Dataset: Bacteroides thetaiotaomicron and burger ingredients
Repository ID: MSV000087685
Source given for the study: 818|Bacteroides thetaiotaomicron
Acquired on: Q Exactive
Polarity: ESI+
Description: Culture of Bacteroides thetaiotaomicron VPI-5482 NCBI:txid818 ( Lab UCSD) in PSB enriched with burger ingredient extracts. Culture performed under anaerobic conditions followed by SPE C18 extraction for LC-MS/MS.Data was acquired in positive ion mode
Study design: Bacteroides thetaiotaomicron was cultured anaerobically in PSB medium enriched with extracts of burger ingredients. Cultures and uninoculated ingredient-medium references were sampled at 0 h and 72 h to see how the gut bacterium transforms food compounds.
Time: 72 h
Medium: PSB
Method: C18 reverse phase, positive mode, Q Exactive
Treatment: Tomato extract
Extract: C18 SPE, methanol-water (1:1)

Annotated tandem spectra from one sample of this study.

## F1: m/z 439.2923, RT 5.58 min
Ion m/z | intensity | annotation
70.0655 | 10000 | C4H8N+
86.0966 | 7832 | C5H12N+
98.0602 | 766 | C5H8NO+
116.0707 | 3643 | C5H10NO2+
126.0551 | 478 | C6H8NO2+
167.1550 | 120 | 
183.1495 | 8730 | C10H19N2O+
211.1444 | 9390 | C11H19N2O2+
229.1550 | 1884 | C11H21N2O3+
255.1708 | 231 | 
296.2334 | 105 | 
324.2287 | 2708 | C17H30N3O3+ loss of C5H9NO2
326.2078 | 711 | C16H28N3O4+ loss of C6H11NO
439.2920 | 1617 | C22H39N4O5+ precursor
What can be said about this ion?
Likely formula C22H38N4O5 ([M+H]+, ion C22H39N4O5+). Class: Polypeptides.
Structure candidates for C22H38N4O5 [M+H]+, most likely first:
  CC(C)CC(N)C(=O)N1CCCC1C(=O)NC(CC(C)C)C(=O)N1CCCC1C(=O)O (in silico) 7%
  CCC(C)C(N)C(=O)N1CCCC1C(=O)NC(CC(C)C)C(=O)N1CCCC1C(=O)O (in silico) 4%
  CCC(C)C(NC(=O)C1CCCN1C(=O)C(N)CC(C)C)C(=O)N1CCCC1C(=O)O (in silico) 3%
  other 86%

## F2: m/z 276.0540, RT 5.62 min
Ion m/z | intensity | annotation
58.9955 | 172 | 
67.0545 | 106 | 
70.0655 | 176 | 
85.0110 | 485 | C4H5S+ loss of C6H9NO6
86.9900 | 171 | 
88.0756 | 127 | 
106.0863 | 269 | 
109.1015 | 122 | 
120.0804 | 110 | 
126.0552 | 540 | C6H8NO2+ loss of C4H6O4S
128.0345 | 122 | 
131.0164 | 393 | 
132.0115 | 119 | 
142.0496 | 122 | 
155.1068 | 121 | 
173.1177 | 215 | 
184.0432 | 599 | C8H10NO2S+ loss of C2H4O4
184.0604 | 3584 | C8H10NO4+ loss of C2H4O2S
186.0218 | 274 | 
202.0535 | 163 | 
212.0381 | 210 | 
214.0902 | 927 | 
223.1328 | 416 | 
230.0484 | 2566 | C9H12NO4S+ loss of CH2O2
232.0284 | 151 | 
258.0434 | 10000 | C10H12NO5S+ loss of H2O
258.1693 | 131 | 
276.0540 | 570 | C10H14NO6S+ precursor
Identity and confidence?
Likely formula C10H13NO6S ([M+H]+, ion C10H14NO6S+). Class: Carboxylic acids and derivatives.

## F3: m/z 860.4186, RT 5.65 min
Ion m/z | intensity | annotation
68.0502 | 280 | 
70.0655 | 5806 | C4H8N+
86.0603 | 3154 | C4H8NO+
86.0967 | 1682 | C5H12N+
120.0810 | 1576 | C8H10N+
127.0874 | 642 | C6H11N2O+
143.0817 | 1937 | C6H11N2O2+
146.0607 | 417 | C9H8NO+
155.0826 | 921 | C7H11N2O2+
171.0767 | 7480 | C7H11N2O3+
177.1032 | 885 | C10H13N2O+
185.0929 | 331 | 
188.1032 | 2646 | C7H14N3O3+
203.1028 | 10000 | C8H15N2O4+
205.0973 | 323 | 
229.1558 | 400 | 
242.1152 | 662 | C11H12N7+
245.1663 | 624 | 
256.1670 | 845 | 
260.1249 | 1218 | 
273.1610 | 292 | 
284.1627 | 815 | C14H18N7+
341.1838 | 305 | 
355.1634 | 439 | C16H19N8O2+
373.1724 | 5791 | 
375.1657 | 268 | 
460.2596 | 555 | C28H34N3O3+
488.2547 | 297 | 
Which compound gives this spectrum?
Likely formula C39H57N9O13 ([M+H]+, ion C39H58N9O13+). Class: Polypeptides.
